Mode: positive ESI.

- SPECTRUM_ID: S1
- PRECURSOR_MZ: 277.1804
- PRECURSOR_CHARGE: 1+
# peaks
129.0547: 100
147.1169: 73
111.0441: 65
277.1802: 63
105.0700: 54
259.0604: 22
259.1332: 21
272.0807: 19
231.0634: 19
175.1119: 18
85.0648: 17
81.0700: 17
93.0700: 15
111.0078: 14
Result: Ion formula C17H25O3+; adduct and structure open. (p = 0.99). RT 4.0 min.
Annotated peaks: 81.0700 = C6H9+; 85.0648 = C5H9O+; 93.0700 = C7H9+; 105.0700 = C8H9+; 111.0078 = C5H3O3+; 111.0441 = C6H7O2+; 129.0547 = C6H9O3+; 175.1119 = C12H15O+; 277.1802 = precursor

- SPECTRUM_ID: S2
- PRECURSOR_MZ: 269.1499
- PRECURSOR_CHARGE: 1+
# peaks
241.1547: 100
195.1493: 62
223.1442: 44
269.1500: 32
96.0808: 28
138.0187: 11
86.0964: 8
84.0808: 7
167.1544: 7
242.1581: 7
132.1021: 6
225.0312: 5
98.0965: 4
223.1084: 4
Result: Likely formula C13H20N2O4 ([M+H]+, ion C13H21N2O4+). (p = 0.96). RT 4.0 min.
Structure candidates for C13H20N2O4 [M+H]+, most likely first: Gramipiperazine B, CCC(C)C1NC(=O)C2CCCC(C(=O)O)N2C1=O 0.25; CC(C)CC1NC(=O)C2CCCC(C(=O)O)N2C1=O (in silico) 0.03; not listed 0.72
Annotated peaks: 84.0808 = C5H10N+; 86.0964 = C5H12N+; 96.0808 = C6H10N+; 98.0965 = C6H12N+; 132.1021 = C6H14NO2+; 138.0187 = C6H4NO3+; 167.1544 = C10H19N2+; 195.1493 = C11H19N2O+ (loss of C2H2O3); 223.1442 = C12H19N2O2+ (loss of CH2O2); 241.1547 = C12H21N2O3+ (loss of CO); 269.1500 = precursor

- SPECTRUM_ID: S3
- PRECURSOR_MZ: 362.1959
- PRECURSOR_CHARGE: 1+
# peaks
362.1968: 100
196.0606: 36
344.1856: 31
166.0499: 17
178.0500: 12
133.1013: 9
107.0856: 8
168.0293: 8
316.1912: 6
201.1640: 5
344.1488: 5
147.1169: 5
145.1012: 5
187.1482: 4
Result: Ion formula C20H28NO5+; adduct and structure open. (p = 1.00). RT 4.0 min.
Annotated peaks: 107.0856 = C8H11+; 145.1012 = C11H13+; 166.0499 = C8H8NO3+; 168.0293 = C7H6NO4+; 178.0500 = C9H8NO3+; 187.1482 = C14H19+; 196.0606 = C9H10NO4+; 201.1640 = C15H21+; 316.1912 = C19H26NO3+ (loss of CH2O2); 344.1856 = C20H26NO4+ (loss of H2O); 362.1968 = precursor

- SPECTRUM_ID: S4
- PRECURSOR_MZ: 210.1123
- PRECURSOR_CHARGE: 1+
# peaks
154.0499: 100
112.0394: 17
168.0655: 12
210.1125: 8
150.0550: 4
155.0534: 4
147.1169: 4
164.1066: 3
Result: Likely formula C11H15NO3 ([M+H]+, ion C11H16NO3+). (p = 0.86). RT 4.0 min.
Annotated peaks: 112.0394 = C5H6NO2+ (loss of C6H10O); 150.0550 = C8H8NO2+ (loss of C3H8O); 154.0499 = C7H8NO3+ (loss of C4H8); 168.0655 = C8H10NO3+ (loss of C3H6); 210.1125 = precursor

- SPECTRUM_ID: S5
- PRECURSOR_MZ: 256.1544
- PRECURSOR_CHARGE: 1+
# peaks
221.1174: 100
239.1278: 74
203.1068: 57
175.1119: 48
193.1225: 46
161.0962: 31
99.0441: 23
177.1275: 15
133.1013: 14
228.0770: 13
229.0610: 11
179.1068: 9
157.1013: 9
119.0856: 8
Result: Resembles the [M+NH4]+ spectrum of Ambrosic acid (C=C(C(=O)O)C1CC2(C)C(=O)CCC23OC1CC3C, m/z 282.1700); the precursor differs by -C2H2. That gives C13H18O4 ([M+NH4]+). The formula is firmer than the structure. RT 4.0 min.
Annotated peaks: 99.0441 = C5H7O2+; 119.0856 = C9H11+; 157.1013 = C12H13+ (loss of CH9NO4); 161.0962 = C11H13O+ (loss of C2H9NO3); 175.1119 = C12H15O+ (loss of CH7NO3); 177.1275 = C12H17O+ (loss of CH5NO3); 193.1225 = C12H17O2+ (loss of CH5NO2); 203.1068 = C13H15O2+ (loss of 2 H2O + NH3); 221.1174 = C13H17O3+ (loss of H2O + NH3); 239.1278 = C13H19O4+ (loss of NH3)

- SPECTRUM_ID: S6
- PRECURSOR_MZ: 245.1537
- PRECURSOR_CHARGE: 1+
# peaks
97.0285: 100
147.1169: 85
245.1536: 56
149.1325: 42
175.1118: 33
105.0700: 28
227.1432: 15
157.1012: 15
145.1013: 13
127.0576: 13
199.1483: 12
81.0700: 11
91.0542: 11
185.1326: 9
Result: Ion formula C16H21O2+; adduct and structure open. (p = 0.99). RT 4.1 min.
Annotated peaks: 81.0700 = C6H9+; 91.0542 = C7H7+; 97.0285 = C5H5O2+; 105.0700 = C8H9+; 145.1013 = C11H13+; 149.1325 = C11H17+ (loss of C5H4O2); 157.1012 = C12H13+ (loss of C4H8O2); 175.1118 = C12H15O+ (loss of C4H6O); 185.1326 = C14H17+ (loss of C2H4O2); 199.1483 = C15H19+ (loss of CH2O2); 227.1432 = C16H19O+ (loss of H2O); 245.1536 = precursor

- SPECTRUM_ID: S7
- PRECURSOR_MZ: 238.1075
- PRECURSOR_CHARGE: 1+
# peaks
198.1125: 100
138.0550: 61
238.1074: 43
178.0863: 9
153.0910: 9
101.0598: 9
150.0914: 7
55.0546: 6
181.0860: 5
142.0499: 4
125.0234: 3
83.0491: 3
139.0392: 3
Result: Ion formula C12H16NO4+; adduct and structure open. (p = 0.98). RT 4.1 min.
Annotated peaks: 55.0546 = C4H7+; 101.0598 = C5H9O2+; 138.0550 = C7H8NO2+; 150.0914 = C9H12NO+ (loss of C3H4O3); 153.0910 = C9H13O2+ (loss of C3H3NO2); 178.0863 = C10H12NO2+ (loss of C2H4O2); 181.0860 = C10H13O3+ (loss of C2H3NO); 238.1074 = precursor

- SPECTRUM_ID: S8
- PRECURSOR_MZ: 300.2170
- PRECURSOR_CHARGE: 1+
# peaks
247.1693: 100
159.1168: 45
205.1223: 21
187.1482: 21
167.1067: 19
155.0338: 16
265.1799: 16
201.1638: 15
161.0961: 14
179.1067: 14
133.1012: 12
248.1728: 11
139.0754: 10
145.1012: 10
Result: Likely formula C16H26O4 ([M+NH4]+, ion C16H30NO4+). (p = 0.97). RT 4.1 min.
Structure candidates for C16H26O4 [M+NH4]+, most likely first: CC12CCC3C(C)(C)C(O)CC(O)C3(C)C1CC(=O)O2 0.11; CC12CC(O)C3C(C)(C)C(O)CCC3(C)C1CC(=O)O2 0.06; not listed 0.83
Annotated peaks: 139.0754 = C8H11O2+; 145.1012 = C11H13+; 155.0338 = C7H7O4+; 159.1168 = C12H15+; 161.0961 = C11H13O+; 167.1067 = C10H15O2+; 187.1482 = C14H19+; 201.1638 = C15H21+ (loss of CH9NO4); 205.1223 = C13H17O2+ (loss of C3H13NO2); 247.1693 = C16H23O2+ (loss of 2 H2O + NH3); 265.1799 = C16H25O3+ (loss of H2O + NH3)

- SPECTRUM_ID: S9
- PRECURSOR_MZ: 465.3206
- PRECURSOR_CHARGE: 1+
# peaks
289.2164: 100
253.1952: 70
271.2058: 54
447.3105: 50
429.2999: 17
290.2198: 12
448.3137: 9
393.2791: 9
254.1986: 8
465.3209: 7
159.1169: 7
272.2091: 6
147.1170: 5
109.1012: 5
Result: Ion formula C27H45O6+; adduct and structure open. Likely class: Steroids and steroid derivatives. (p = 1.00). RT 4.1 min.
Annotated peaks: 109.1012 = C8H13+; 159.1169 = C12H15+; 253.1952 = C19H25+; 271.2058 = C19H27O+; 289.2164 = C19H29O2+; 393.2791 = C27H37O2+ (loss of H8O4); 429.2999 = C27H41O4+ (loss of 2 H2O); 447.3105 = C27H43O5+ (loss of H2O); 465.3209 = precursor

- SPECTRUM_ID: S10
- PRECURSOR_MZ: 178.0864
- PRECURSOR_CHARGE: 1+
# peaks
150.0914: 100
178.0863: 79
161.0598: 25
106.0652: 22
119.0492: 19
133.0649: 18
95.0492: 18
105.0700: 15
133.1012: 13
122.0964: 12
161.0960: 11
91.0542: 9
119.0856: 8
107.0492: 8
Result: Ion formula C10H12NO2+; adduct and structure open. Possibly formed in the source. (p = 1.00). RT 4.1 min.
Annotated peaks: 91.0542 = C7H7+ (loss of C3H5NO2); 95.0492 = C6H7O+ (loss of C4H5NO); 105.0700 = C8H9+ (loss of C2H3NO2); 106.0652 = C7H8N+ (loss of C3H4O2); 107.0492 = C7H7O+ (loss of C3H5NO); 119.0492 = C8H7O+ (loss of C2H5NO); 119.0856 = C9H11+ (loss of CHNO2); 122.0964 = C8H12N+ (loss of C2O2); 133.0649 = C9H9O+ (loss of CH3NO); 150.0914 = C9H12NO+ (loss of CO); 161.0598 = C10H9O2+ (loss of NH3); 178.0863 = precursor

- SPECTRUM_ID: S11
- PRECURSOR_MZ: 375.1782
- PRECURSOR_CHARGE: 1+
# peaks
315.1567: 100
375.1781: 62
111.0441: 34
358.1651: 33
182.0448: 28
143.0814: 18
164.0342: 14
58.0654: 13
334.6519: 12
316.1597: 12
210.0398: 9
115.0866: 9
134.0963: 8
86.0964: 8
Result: Likely formula C19H28O6 ([M+Na]+, ion C19H28NaO6+). (p = 0.95). RT 4.1 min.
Annotated peaks: 111.0441 = C6H7O2+; 315.1567 = C17H24NaO4+ (loss of C2H4O2); 375.1781 = precursor

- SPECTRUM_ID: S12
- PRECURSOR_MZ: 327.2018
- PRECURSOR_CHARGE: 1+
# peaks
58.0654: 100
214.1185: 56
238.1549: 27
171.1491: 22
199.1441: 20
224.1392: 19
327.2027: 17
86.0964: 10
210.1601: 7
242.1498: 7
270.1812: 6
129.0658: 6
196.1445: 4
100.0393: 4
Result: Likely formula C15H26N4O4 ([M+H]+, ion C15H27N4O4+). Likely class: Carboxylic acids and derivatives. (p = 0.99). RT 4.1 min.
Annotated peaks: 58.0654 = C3H8N+; 86.0964 = C5H12N+; 129.0658 = C5H9N2O2+; 171.1491 = C9H19N2O+; 196.1445 = C10H18N3O+; 199.1441 = C10H19N2O2+; 210.1601 = C11H20N3O+; 214.1185 = C9H16N3O3+; 224.1392 = C11H18N3O2+; 238.1549 = C12H20N3O2+ (loss of C3H7NO2); 242.1498 = C11H20N3O3+ (loss of C4H7NO); 270.1812 = C13H24N3O3+ (loss of C2H3NO); 327.2027 = precursor

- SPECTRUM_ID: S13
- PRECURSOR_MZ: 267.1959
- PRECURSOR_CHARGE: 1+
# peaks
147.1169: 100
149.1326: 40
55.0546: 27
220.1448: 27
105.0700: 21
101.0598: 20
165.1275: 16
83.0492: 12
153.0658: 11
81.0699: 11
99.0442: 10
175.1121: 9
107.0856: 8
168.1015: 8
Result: Likely formula C16H26O3 ([M+H]+, ion C16H27O3+). (p = 0.91). RT 4.2 min.
Annotated peaks: 55.0546 = C4H7+; 81.0699 = C6H9+; 83.0492 = C5H7O+; 99.0442 = C5H7O2+; 101.0598 = C5H9O2+; 105.0700 = C8H9+; 107.0856 = C8H11+; 149.1326 = C11H17+; 165.1275 = C11H17O+

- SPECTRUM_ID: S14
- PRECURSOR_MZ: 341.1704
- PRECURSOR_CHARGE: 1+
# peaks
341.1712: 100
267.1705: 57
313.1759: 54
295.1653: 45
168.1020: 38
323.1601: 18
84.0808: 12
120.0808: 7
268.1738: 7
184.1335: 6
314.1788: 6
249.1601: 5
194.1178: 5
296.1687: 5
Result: Ion formula C16H25N2O6+; adduct and structure open. (p = 0.99). RT 4.2 min.
Annotated peaks: 84.0808 = C5H10N+; 120.0808 = C8H10N+; 168.1020 = C9H14NO2+; 184.1335 = C10H18NO2+; 194.1178 = C11H16NO2+; 249.1601 = C14H21N2O2+ (loss of C2H4O4); 267.1705 = C14H23N2O3+ (loss of C2H2O3); 295.1653 = C15H23N2O4+ (loss of CH2O2); 313.1759 = C15H25N2O5+ (loss of CO); 323.1601 = C16H23N2O5+ (loss of H2O); 341.1712 = precursor

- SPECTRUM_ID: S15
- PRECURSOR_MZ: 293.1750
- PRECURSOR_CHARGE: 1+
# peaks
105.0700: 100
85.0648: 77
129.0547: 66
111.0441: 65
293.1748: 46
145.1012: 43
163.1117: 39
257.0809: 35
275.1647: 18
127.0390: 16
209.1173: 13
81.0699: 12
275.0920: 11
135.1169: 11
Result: Ion formula C17H25O4+; adduct and structure open. (p = 0.98). RT 4.2 min.
Annotated peaks: 81.0699 = C6H9+; 85.0648 = C5H9O+; 105.0700 = C8H9+; 111.0441 = C6H7O2+; 127.0390 = C6H7O3+; 129.0547 = C6H9O3+; 135.1169 = C10H15+; 145.1012 = C11H13+; 163.1117 = C11H15O+; 209.1173 = C12H17O3+ (loss of C5H8O); 275.1647 = C17H23O3+ (loss of H2O); 293.1748 = precursor

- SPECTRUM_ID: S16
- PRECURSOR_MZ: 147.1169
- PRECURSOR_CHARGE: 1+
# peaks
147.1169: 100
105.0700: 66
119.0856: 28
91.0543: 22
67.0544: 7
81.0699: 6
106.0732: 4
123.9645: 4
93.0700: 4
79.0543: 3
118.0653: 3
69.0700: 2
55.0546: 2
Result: Ion formula C11H15+; adduct and structure open. (p = 1.00). RT 4.2 min.
Annotated peaks: 67.0544 = C5H7+ (loss of C6H8); 79.0543 = C6H7+ (loss of C5H8); 81.0699 = C6H9+ (loss of C5H6); 91.0543 = C7H7+ (loss of C4H8); 93.0700 = C7H9+ (loss of C4H6); 105.0700 = C8H9+ (loss of C3H6); 119.0856 = C9H11+ (loss of C2H4)

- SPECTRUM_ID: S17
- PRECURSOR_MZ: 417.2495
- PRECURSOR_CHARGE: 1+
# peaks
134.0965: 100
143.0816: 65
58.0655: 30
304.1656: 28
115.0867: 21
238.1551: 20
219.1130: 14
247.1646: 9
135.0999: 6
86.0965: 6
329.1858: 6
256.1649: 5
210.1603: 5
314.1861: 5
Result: Likely formula C22H32N4O4 ([M+H]+, ion C22H33N4O4+). (p = 0.99). RT 4.2 min.
Structure candidates for C22H32N4O4 [M+H]+, most likely first: CC(C)CC1N=C(O)C(C)N(C)C(=O)CN=C(O)C(Cc2ccccc2)N(C)C1=O 0.14; CC(C)CC1NC(=O)C(Cc2ccccc2)N(C)C(=O)CNC(=O)C(C)N(C)C1=O (in silico) 0.03; not listed 0.83
Annotated peaks: 58.0655 = C3H8N+; 86.0965 = C5H12N+; 115.0867 = C5H11N2O+; 134.0965 = C9H12N+; 143.0816 = C6H11N2O2+; 210.1603 = C11H20N3O+; 219.1130 = C12H15N2O2+; 238.1551 = C12H20N3O2+; 247.1646 = C11H23N2O4+; 256.1649 = C12H22N3O3+; 304.1656 = C16H22N3O3+; 314.1861 = C18H24N3O2+; 329.1858 = C19H25N2O3+ (loss of C3H8N2O)

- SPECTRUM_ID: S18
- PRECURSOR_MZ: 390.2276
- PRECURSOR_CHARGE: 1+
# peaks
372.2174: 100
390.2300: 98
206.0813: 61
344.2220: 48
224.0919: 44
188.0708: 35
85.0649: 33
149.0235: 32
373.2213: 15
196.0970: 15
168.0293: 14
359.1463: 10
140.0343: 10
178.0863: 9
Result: Ion formula C22H32NO5+; adduct and structure open. (p = 0.99). RT 4.2 min.
Annotated peaks: 85.0649 = C5H9O+; 140.0343 = C6H6NO3+; 149.0235 = C8H5O3+; 168.0293 = C7H6NO4+; 178.0863 = C10H12NO2+; 188.0708 = C11H10NO2+; 196.0970 = C10H14NO3+; 206.0813 = C11H12NO3+; 224.0919 = C11H14NO4+; 344.2220 = C21H30NO3+ (loss of CH2O2); 372.2174 = C22H30NO4+ (loss of H2O); 390.2300 = precursor

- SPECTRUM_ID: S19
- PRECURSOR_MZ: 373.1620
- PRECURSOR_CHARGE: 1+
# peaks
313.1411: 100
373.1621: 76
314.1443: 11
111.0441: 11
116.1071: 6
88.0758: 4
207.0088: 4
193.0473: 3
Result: Likely formula C19H26O6 ([M+Na]+, ion C19H26NaO6+). (p = 0.98). RT 4.2 min.
Annotated peaks: 111.0441 = C6H7O2+; 313.1411 = C17H22NaO4+ (loss of C2H4O2); 373.1621 = precursor

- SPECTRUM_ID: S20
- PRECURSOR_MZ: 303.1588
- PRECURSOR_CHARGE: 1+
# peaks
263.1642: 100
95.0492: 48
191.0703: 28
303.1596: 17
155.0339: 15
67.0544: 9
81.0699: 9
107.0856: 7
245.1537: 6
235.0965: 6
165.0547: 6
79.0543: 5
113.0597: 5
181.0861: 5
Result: Ion formula C18H23O4+; adduct and structure open. (p = 1.00). RT 4.3 min.
Annotated peaks: 67.0544 = C5H7+; 79.0543 = C6H7+; 81.0699 = C6H9+; 95.0492 = C6H7O+; 107.0856 = C8H11+; 113.0597 = C6H9O2+; 155.0339 = C7H7O4+; 165.0547 = C9H9O3+; 181.0861 = C10H13O3+; 191.0703 = C11H11O3+; 235.0965 = C13H15O4+ (loss of C5H8); 245.1537 = C16H21O2+ (loss of C2H2O2); 303.1596 = precursor

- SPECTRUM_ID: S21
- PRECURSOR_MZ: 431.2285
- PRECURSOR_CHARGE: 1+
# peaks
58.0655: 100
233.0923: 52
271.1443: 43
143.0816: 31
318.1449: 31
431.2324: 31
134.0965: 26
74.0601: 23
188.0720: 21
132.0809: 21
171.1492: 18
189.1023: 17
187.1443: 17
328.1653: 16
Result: Likely formula C22H30N4O5 ([M+H]+, ion C22H31N4O5+). (p = 0.93). RT 4.3 min.
Annotated peaks: 58.0655 = C3H8N+; 74.0601 = C3H8NO+; 132.0809 = C9H10N+; 134.0965 = C9H12N+; 143.0816 = C6H11N2O2+; 171.1492 = C9H19N2O+; 187.1443 = C9H19N2O2+; 189.1023 = C11H13N2O+; 233.0923 = C12H13N2O3+; 271.1443 = C16H19N2O2+; 318.1449 = C16H20N3O4+; 328.1653 = C18H22N3O3+; 431.2324 = precursor

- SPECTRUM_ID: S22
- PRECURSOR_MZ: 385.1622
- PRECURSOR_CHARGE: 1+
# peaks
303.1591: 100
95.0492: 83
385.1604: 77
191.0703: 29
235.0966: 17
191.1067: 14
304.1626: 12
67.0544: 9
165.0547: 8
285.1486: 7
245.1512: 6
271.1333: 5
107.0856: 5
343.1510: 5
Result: Likely formula C20H26O6 ([M+Na]+, ion C20H26NaO6+). (p = 0.94). RT 4.3 min.
Annotated peaks: 67.0544 = C5H7+; 95.0492 = C6H7O+; 107.0856 = C8H11+; 165.0547 = C9H9O3+; 191.0703 = C11H11O3+; 191.1067 = C12H15O2+; 235.0966 = C13H15O4+; 245.1512 = C14H22NaO2+; 271.1333 = C17H19O3+; 285.1486 = C18H21O3+; 303.1591 = C18H23O4+ (loss of C2H3NaO2); 343.1510 = C18H24NaO5+ (loss of C2H2O); 385.1604 = precursor

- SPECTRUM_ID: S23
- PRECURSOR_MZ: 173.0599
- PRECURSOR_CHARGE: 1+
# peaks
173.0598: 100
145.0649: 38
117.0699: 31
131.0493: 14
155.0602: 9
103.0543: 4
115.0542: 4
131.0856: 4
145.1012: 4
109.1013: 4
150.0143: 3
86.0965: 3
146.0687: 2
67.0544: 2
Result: Ion formula C11H9O2+; adduct and structure open. (p = 1.00). RT 4.3 min.
Annotated peaks: 103.0543 = C8H7+ (loss of C3H2O2); 115.0542 = C9H7+ (loss of C2H2O2); 117.0699 = C9H9+ (loss of C2O2); 131.0493 = C9H7O+ (loss of C2H2O); 145.0649 = C10H9O+ (loss of CO); 173.0598 = precursor

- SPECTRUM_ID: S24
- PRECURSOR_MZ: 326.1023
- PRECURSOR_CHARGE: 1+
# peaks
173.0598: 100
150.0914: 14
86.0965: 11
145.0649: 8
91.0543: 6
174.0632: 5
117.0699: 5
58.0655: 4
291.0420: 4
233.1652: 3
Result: Ion formula C18H16NO5+; adduct and structure open. Likely class: Benzene and substituted derivatives. (p = 1.00). RT 4.3 min.
Annotated peaks: 91.0543 = C7H7+; 117.0699 = C9H9+; 145.0649 = C10H9O+; 173.0598 = C11H9O2+

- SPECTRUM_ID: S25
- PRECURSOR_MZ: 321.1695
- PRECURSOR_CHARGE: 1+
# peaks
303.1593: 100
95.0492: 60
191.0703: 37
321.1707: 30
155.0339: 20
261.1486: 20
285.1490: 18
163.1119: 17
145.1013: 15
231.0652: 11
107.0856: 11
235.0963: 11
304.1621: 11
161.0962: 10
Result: Likely formula C18H24O5 ([M+H]+, ion C18H25O5+). (p = 0.89). RT 4.3 min.
Annotated peaks: 95.0492 = C6H7O+; 107.0856 = C8H11+; 145.1013 = C11H13+; 155.0339 = C7H7O4+; 161.0962 = C11H13O+; 163.1119 = C11H15O+; 191.0703 = C11H11O3+; 235.0963 = C13H15O4+ (loss of C5H10O); 261.1486 = C16H21O3+ (loss of C2H4O2); 285.1490 = C18H21O3+ (loss of 2 H2O); 303.1593 = C18H23O4+ (loss of H2O); 321.1707 = precursor

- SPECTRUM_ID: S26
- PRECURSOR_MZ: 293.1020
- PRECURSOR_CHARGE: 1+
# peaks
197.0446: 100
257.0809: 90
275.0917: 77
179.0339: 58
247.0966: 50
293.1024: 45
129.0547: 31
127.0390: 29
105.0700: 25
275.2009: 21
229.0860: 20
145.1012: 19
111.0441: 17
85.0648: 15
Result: Likely formula C15H16O6 ([M+H]+, ion C15H17O6+). (p = 0.76). RT 4.3 min.
Annotated peaks: 85.0648 = C5H9O+; 105.0700 = C8H9+; 111.0441 = C6H7O2+; 127.0390 = C6H7O3+; 129.0547 = C6H9O3+; 145.1012 = C11H13+; 179.0339 = C9H7O4+; 197.0446 = C9H9O5+ (loss of C6H8O); 229.0860 = C14H13O3+ (loss of CH2O2 + H2O); 247.0966 = C14H15O4+ (loss of CH2O2); 257.0809 = C15H13O4+ (loss of 2 H2O); 275.0917 = C15H15O5+ (loss of H2O); 293.1024 = precursor

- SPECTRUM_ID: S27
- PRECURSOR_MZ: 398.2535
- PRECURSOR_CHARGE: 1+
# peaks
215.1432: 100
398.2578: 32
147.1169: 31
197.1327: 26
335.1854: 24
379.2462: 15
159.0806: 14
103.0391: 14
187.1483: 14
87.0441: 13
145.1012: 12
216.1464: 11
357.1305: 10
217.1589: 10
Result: Likely formula C21H32O6 ([M+NH4]+, ion C21H36NO6+). (p = 0.92). RT 4.3 min.
Annotated peaks: 87.0441 = C4H7O2+; 103.0391 = C4H7O3+; 145.1012 = C11H13+; 159.0806 = C11H11O+; 187.1483 = C14H19+; 197.1327 = C15H17+; 215.1432 = C15H19O+; 217.1589 = C15H21O+; 335.1854 = C19H27O5+ (loss of C2H9NO); 398.2578 = precursor

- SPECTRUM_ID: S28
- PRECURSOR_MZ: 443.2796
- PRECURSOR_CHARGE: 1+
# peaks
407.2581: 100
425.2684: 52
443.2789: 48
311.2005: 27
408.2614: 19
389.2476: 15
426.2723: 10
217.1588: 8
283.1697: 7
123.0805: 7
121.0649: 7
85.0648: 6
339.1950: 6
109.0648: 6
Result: Ion formula C27H39O5+; adduct and structure open. (p = 1.00). RT 4.3 min.
Annotated peaks: 85.0648 = C5H9O+; 109.0648 = C7H9O+; 121.0649 = C8H9O+; 123.0805 = C8H11O+; 217.1588 = C15H21O+; 283.1697 = C19H23O2+; 311.2005 = C21H27O2+; 339.1950 = C22H27O3+; 389.2476 = C27H33O2+ (loss of 3 H2O); 407.2581 = C27H35O3+ (loss of 2 H2O); 425.2684 = C27H37O4+ (loss of H2O); 443.2789 = precursor

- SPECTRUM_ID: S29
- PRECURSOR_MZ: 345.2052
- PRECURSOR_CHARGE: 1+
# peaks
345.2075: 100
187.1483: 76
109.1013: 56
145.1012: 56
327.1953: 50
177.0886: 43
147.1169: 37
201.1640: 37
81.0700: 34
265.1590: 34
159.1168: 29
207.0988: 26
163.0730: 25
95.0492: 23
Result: Ion formula C21H29O4+; adduct and structure open. (p = 1.00). RT 4.4 min.
Annotated peaks: 81.0700 = C6H9+; 95.0492 = C6H7O+; 109.1013 = C8H13+; 145.1012 = C11H13+; 159.1168 = C12H15+; 187.1483 = C14H19+; 201.1640 = C15H21+; 265.1590 = C19H21O+ (loss of C2H8O3); 327.1953 = C21H27O3+ (loss of H2O); 345.2075 = precursor

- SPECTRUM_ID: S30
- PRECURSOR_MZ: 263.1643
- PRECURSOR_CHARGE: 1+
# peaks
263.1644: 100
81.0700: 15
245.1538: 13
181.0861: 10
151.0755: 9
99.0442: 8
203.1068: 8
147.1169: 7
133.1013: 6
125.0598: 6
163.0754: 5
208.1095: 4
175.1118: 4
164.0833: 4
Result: Ion formula C16H23O3+; adduct and structure open. (p = 1.00). RT 4.4 min.
Structure candidates for C16H24O4 [M+H-H2O]+, most likely first: CC1CCCC=CC2CC(O)CC2C(O)C=CC(=O)O1 0.28; not listed 0.72
Annotated peaks: 81.0700 = C6H9+; 99.0442 = C5H7O2+; 125.0598 = C7H9O2+; 151.0755 = C9H11O2+; 163.0754 = C10H11O2+; 164.0833 = C10H12O2+•; 175.1118 = C12H15O+ (loss of C4H8O2); 181.0861 = C10H13O3+ (loss of C6H10); 203.1068 = C13H15O2+ (loss of C3H8O); 208.1095 = C12H16O3+•; 245.1538 = C16H21O2+ (loss of H2O); 263.1644 = precursor

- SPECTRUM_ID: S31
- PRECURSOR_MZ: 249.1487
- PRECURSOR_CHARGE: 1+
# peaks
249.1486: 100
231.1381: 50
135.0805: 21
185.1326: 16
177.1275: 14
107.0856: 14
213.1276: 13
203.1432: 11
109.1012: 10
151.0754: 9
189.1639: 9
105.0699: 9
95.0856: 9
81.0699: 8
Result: Ion formula C15H21O3+; adduct and structure open. Likely class: Prenol lipids. (p = 1.00). RT 4.4 min.
Annotated peaks: 81.0699 = C6H9+; 95.0856 = C7H11+; 105.0699 = C8H9+; 107.0856 = C8H11+; 109.1012 = C8H13+; 135.0805 = C9H11O+; 151.0754 = C9H11O2+ (loss of C6H10O); 177.1275 = C12H17O+ (loss of C3H4O2); 185.1326 = C14H17+ (loss of CH2O2 + H2O); 203.1432 = C14H19O+ (loss of CH2O2); 213.1276 = C15H17O+ (loss of 2 H2O); 231.1381 = C15H19O2+ (loss of H2O); 249.1486 = precursor

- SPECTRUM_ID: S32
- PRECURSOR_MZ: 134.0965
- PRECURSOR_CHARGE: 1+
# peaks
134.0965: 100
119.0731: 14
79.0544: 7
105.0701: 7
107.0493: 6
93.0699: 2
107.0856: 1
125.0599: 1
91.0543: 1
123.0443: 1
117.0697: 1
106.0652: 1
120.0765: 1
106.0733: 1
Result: Ion formula C9H12N+; adduct and structure open. Possibly formed in the source. (p = 1.00). RT 4.4 min.
Annotated peaks: 79.0544 = C6H7+ (loss of C3H5N); 91.0543 = C7H7+ (loss of C2H5N); 93.0699 = C7H9+ (loss of C2H3N); 105.0701 = C8H9+ (loss of CH3N); 106.0652 = C7H8N+ (loss of C2H4); 107.0856 = C8H11+ (loss of HCN); 117.0697 = C9H9+ (loss of NH3); 119.0731 = C8H9N+•; 134.0965 = precursor

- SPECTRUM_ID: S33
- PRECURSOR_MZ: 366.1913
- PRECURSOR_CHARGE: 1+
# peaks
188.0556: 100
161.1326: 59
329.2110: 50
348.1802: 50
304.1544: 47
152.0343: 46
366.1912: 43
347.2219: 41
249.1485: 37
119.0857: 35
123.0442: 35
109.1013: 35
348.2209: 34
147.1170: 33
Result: Likely formula C19H27NO6 ([M+H]+, ion C19H28NO6+). (p = 0.92). RT 4.4 min.
Annotated peaks: 109.1013 = C8H13+; 119.0857 = C9H11+; 123.0442 = C7H7O2+; 152.0343 = C7H6NO3+; 161.1326 = C12H17+; 188.0556 = C7H10NO5+; 249.1485 = C15H21O3+; 304.1544 = C17H22NO4+ (loss of C2H6O2); 348.1802 = C19H26NO5+ (loss of H2O); 366.1912 = precursor

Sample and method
Organism or sample type: Alternaria
Instrument: Q Exactive
Run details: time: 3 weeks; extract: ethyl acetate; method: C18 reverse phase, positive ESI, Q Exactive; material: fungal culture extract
Study: Chemical and Genetic Fungal Diversity
